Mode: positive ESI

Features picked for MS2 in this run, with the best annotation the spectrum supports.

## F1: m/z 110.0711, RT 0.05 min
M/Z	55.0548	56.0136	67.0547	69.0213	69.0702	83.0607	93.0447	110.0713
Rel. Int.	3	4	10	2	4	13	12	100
annotation	C4H7+ (CHN3 lost)	-	-	-	-	C4H7N2+ (HCN lost)	C5H5N2+ (NH3 lost)	C5H8N3+ precursor
ID: Likely formula C5H7N3 ([M+H]+, ion C5H8N3+).
Ranked candidates for C5H7N3 [M+H]+: 3,4-diaminopyridine, N=c1cc[nH]cc1N, p=0.31; 3-imino-2H-pyridin-5-amine, N=C1C=C(N)C=NC1, p=0.04; other, p=0.65

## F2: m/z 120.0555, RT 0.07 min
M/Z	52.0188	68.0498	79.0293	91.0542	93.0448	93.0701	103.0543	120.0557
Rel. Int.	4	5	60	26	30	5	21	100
annotation	C3H2N+ (C3H4N2 lost)	-	C4H3N2+ (C2H3N lost)	-	C5H5N2+ (HCN lost)	-	-	C6H6N3+ precursor
ID: Composition C6H6N3+; not identified further.

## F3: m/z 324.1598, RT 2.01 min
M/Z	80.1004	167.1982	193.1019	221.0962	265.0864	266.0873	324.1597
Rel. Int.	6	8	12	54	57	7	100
annotation	-	-	C15H13+	C16H13O+	C17H13O3+ (C3H9N lost)	-	C20H22NO3+ precursor
ID: Composition C20H22NO3+; not identified further.

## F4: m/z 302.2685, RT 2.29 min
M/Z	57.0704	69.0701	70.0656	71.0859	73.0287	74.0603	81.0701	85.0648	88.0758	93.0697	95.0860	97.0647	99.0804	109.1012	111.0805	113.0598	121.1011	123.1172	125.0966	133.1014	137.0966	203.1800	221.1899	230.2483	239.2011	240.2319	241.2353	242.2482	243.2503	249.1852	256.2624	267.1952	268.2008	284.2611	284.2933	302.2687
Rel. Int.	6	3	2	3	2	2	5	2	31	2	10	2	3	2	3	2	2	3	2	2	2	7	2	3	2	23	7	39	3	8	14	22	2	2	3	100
annotation	C4H9+	C5H9+	C4H8N+	C5H11+	C3H5O2+	C3H8NO+	C6H9+	C5H9O+	C4H10NO+	C7H9+	C7H11+	C6H9O+	C6H11O+	C8H13+	C7H11O+	C6H9O2+	C9H13+	C9H15+	C8H13O+	C10H13+	C9H13O+	C15H23+ (C2H13NO3 lost)	C15H25O+ (C2H11NO2 lost)	C14H32NO+ (C3H4O2 lost)	C15H27O2+ (C2H9NO lost)	C15H30NO+ (C2H6O2 lost)	-	C15H32NO+ (C2H4O2 lost)	-	-	C16H34NO+ (CH2O2 lost)	-	-	-	-	C17H36NO3+ precursor
ID: Likely formula C17H35NO3 ([M+H]+, ion C17H36NO3+).

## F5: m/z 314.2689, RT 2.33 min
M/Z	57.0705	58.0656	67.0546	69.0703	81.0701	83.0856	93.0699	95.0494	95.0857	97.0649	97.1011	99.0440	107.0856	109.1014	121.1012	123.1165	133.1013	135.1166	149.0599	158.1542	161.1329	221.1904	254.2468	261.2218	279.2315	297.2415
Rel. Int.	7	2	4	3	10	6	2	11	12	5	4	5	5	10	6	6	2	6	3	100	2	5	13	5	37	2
annotation	C4H9+	-	-	-	C6H9+	C6H11+	-	C6H7O+	C7H11+	C6H9O+	C7H13+	C5H7O2+	C8H11+	C8H13+	C9H13+	C9H15+	-	C10H15+	-	C9H20NO+	-	C15H25O+ (C3H11NO2 lost)	C16H32NO+ (C2H4O2 lost)	C18H29O+ (2 H2O + NH3 lost)	C18H31O2+ (H2O + NH3 lost)	-
ID: Composition C18H36NO3+; not identified further.

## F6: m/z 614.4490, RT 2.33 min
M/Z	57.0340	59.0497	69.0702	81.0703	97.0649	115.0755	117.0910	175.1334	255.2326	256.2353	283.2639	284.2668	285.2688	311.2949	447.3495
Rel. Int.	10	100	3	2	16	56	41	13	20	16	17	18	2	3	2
annotation	C3H5O+	C3H7O+	-	-	C6H9O+	C6H11O2+	C6H13O2+	C9H19O3+	C16H31O2+	-	C18H35O2+	-	-	-	-
ID: Likely formula C30H60O11 ([M+NH4]+, ion C30H64NO11+). Class: Organooxygen compounds.
Ranked candidates for C30H60O11 [M+NH4]+: CC(O)COC(C)COC(C)COC(C)COC(C)COC(C)COC(C)COC(C)COC(C)COCC1CO1 (in silico), p=0.16; CC(CO)OCC(C)OCC(C)OCC(C)OCC(C)OCC(C)OCC(C)OCC(C)OCC(C)OCC1CO1 (in silico), p=0.06; other, p=0.78

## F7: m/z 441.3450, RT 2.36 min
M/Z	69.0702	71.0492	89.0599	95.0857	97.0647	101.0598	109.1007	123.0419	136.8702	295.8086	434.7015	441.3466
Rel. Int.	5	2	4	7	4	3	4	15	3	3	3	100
annotation	C5H9+	C4H7O+	-	C7H11+	C6H9O+	C5H9O2+	C8H13+	C5H8NaO2+	-	-	-	C26H46N2NaO2+ precursor
ID: Composition C26H46N2NaO2+; not identified further. Another ion of the same compound would help confirm this.

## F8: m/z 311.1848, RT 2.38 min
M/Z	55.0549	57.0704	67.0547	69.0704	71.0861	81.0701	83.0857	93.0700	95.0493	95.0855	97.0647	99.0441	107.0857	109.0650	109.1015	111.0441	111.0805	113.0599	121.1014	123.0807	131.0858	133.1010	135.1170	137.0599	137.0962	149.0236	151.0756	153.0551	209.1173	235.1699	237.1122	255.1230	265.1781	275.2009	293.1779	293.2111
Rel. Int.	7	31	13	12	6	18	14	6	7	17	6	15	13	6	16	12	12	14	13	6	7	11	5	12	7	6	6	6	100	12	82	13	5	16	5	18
annotation	C4H7+	C4H9+	C5H7+	C5H9+	C5H11+	C6H9+	C6H11+	C7H9+	C6H7O+	C7H11+	C6H9O+	C5H7O2+	C8H11+	C7H9O+	C8H13+	C6H7O2+	C7H11O+	C6H9O2+	C9H13+	C8H11O+	C10H11+	C10H13+	C10H15+	C8H9O2+	C9H13O+	C8H5O3+	C9H11O2+	C8H9O3+	C12H17O3+	C15H23O2+ (C2H4O3 lost)	C13H17O4+ (C4H10O lost)	C13H19O5+ (C4H8 lost)	-	-	-	-
ID: Ion formula probably C17H27O5+.

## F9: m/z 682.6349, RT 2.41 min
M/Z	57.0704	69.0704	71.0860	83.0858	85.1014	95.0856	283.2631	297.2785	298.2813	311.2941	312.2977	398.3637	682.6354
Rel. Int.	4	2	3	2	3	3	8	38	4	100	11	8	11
annotation	-	-	-	-	-	-	C18H35O2+	C19H37O2+	-	C20H39O2+	-	C24H48NO3+	C42H84NO5+ precursor
ID: Ion formula probably C42H84NO5+.
Ranked candidates for C42H83NO5 [M+H]+: CCCCCCCCCCCCCCCCCC(=O)OCCN(CCO)CCOC(=O)CCCCCCCCCCCCCCCCC, p=0.30; other, p=0.70

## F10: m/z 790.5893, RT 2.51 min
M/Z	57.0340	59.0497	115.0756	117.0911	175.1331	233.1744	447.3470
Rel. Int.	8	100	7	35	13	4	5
annotation	C3H5O+	C3H7O+	C6H11O2+	C6H13O2+	C9H19O3+	-	-
ID: Likely formula C39H80O14 ([M+NH4]+, ion C39H84NO14+). Class: Organooxygen compounds.
Ranked candidates for C39H80O14 [M+NH4]+: CC(O)COC(C)COC(C)COC(C)COC(C)COC(C)COC(C)COC(C)COC(C)COC(C)COC(C)COC(C)COC(C)CO, p=0.54; other, p=0.46

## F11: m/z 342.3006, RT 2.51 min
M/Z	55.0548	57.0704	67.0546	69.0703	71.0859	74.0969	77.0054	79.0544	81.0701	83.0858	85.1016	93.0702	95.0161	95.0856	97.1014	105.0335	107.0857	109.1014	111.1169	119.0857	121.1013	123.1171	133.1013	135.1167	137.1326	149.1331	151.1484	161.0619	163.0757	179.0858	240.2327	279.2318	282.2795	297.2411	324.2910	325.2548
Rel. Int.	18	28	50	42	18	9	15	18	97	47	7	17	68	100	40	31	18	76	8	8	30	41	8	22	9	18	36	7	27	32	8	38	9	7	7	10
annotation	C4H7+	C4H9+	C5H7+	C5H9+	C5H11+	-	-	C6H7+	C6H9+	C6H11+	C6H13+	C7H9+	-	C7H11+	C7H13+	C7H5O+	C8H11+	C8H13+	C8H15+	C9H11+	C9H13+	C9H15+	C10H13+	C10H15+	C10H17+	C11H17+	C11H19+	-	-	-	C15H30NO+	C18H31O2+ (C2H9NO lost)	C18H36NO+ (C2H4O2 lost)	-	C20H38NO2+ (H2O lost)	-
ID: Likely formula C20H36O3 ([M+NH4]+, ion C20H40NO3+).

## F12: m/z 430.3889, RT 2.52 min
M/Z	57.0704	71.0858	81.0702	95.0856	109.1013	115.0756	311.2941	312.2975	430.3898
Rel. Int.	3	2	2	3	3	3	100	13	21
annotation	-	-	-	-	-	-	C20H39O2+	-	C25H52NO4+ precursor
ID: Composition C25H52NO4+; not identified further. Class: Fatty Acyls.
Ranked candidates for C25H52NO4 [M]+: bis(2-hydroxyethyl)-methyl-(2-octadecanoyloxyethyl)azanium, CCCCCCCCCCCCCCCCCC(=O)OCC[N+](C)(CCO)CCO, p=0.36; other, p=0.64

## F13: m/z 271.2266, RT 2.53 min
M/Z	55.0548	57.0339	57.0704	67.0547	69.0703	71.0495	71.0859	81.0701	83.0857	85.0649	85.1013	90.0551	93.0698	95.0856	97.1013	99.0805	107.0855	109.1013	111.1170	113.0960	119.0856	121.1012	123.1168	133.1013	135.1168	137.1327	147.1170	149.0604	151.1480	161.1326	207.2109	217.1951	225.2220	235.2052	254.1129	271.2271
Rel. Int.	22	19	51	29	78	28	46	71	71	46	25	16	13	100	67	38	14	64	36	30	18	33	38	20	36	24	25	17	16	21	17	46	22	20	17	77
annotation	C4H7+	C3H5O+	C4H9+	C5H7+	C5H9+	C4H7O+	C5H11+	C6H9+	C6H11+	C5H9O+	C6H13+	-	C7H9+	C7H11+	C7H13+	C6H11O+	C8H11+	C8H13+	C8H15+	C7H13O+	C9H11+	C9H13+	C9H15+	C10H13+	C10H15+	C10H17+	C11H15+	-	C11H19+	-	C15H27+ (CH2O2 + H2O lost)	C16H25+ (3 H2O lost)	C15H29O+ (CH2O2 lost)	C16H27O+ (2 H2O lost)	-	C16H31O3+ precursor
ID: Composition C16H31O3+; not identified further.

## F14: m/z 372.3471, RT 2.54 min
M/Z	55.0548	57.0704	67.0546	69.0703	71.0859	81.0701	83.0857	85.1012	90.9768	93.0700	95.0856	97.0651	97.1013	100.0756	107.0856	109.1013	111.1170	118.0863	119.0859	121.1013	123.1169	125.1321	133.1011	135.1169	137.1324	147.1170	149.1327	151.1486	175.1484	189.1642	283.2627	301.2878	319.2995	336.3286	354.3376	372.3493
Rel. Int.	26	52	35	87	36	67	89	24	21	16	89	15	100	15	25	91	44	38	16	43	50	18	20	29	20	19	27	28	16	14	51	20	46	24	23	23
annotation	C4H7+	C4H9+	C5H7+	C5H9+	C5H11+	C6H9+	C6H11+	C6H13+	-	C7H9+	C7H11+	C6H9O+	C7H13+	-	C8H11+	C8H13+	C8H15+	-	C9H11+	C9H13+	C9H15+	C9H17+	C10H13+	C10H15+	C10H17+	C11H15+	C11H17+	C11H19+	C13H19+	C14H21+	C18H35O2+ (C4H11NO lost)	C22H37+ (H9NO3 lost)	C22H39O+ (2 H2O + NH3 lost)	-	C22H44NO2+ (H2O lost)	C22H46NO3+ precursor
ID: Composition C22H46NO3+; not identified further.

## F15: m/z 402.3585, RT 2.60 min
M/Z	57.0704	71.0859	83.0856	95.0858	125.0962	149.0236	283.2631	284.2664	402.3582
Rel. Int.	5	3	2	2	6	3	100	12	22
annotation	C4H9+	-	-	-	C8H13O+	-	C18H35O2+	-	C23H48NO4+ precursor
ID: Composition C23H48NO4+; not identified further.
Ranked candidates for C23H48NO4 [M]+: 2-hexadecanoyloxyethyl-bis(2-hydroxyethyl)-methylazanium, CCCCCCCCCCCCCCCC(=O)OCC[N+](C)(CCO)CCO, p=0.37; other, p=0.63

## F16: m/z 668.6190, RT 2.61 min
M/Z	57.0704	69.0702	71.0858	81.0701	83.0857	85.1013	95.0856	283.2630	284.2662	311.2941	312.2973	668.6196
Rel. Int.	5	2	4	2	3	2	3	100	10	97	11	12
annotation	C4H9+	-	C5H11+	-	-	-	-	C18H35O2+	-	C20H39O2+	-	C41H82NO5+ precursor
ID: Ion formula probably C41H82NO5+.

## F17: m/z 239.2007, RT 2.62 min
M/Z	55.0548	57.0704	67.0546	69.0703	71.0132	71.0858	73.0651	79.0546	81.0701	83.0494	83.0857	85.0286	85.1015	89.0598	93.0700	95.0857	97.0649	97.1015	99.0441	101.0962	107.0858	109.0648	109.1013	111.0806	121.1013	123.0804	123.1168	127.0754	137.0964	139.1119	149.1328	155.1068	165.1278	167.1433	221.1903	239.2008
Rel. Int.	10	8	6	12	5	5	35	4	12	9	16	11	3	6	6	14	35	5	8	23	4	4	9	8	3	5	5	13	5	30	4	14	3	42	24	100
annotation	C4H7+	C4H9+	C5H7+	C5H9+	C3H3O2+	C5H11+	C4H9O+	C6H7+	C6H9+	C5H7O+	C6H11+	C4H5O2+	C6H13+	-	C7H9+	C7H11+	C6H9O+	C7H13+	C5H7O2+	C6H13O+	C8H11+	C7H9O+	C8H13+	C7H11O+	C9H13+	C8H11O+	C9H15+	C7H11O2+	C9H13O+	C9H15O+	C11H17+ (C4H10O2 lost)	C9H15O2+ (C6H12 lost)	C11H17O+ (C4H10O lost)	C11H19O+ (C4H8O lost)	C15H25O+ (H2O lost)	C15H27O2+ precursor
ID: Composition C15H27O2+; not identified further.

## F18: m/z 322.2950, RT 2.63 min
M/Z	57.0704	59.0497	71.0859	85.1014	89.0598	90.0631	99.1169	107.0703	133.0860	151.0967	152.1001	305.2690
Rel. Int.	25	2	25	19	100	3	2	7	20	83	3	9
annotation	C4H9+	-	C5H11+	C6H13+	-	-	-	C4H11O3+	-	C6H15O4+	-	C17H37O4+ (NH3 lost)
ID: Likely formula C17H36O4 ([M+NH4]+, ion C17H40NO4+). Class: Organooxygen compounds.
Ranked candidates for C17H36O4 [M+NH4]+: 2-[2-(2-undecoxyethoxy)ethoxy]ethanol, CCCCCCCCCCCOCCOCCOCCO, p=0.56; other, p=0.44
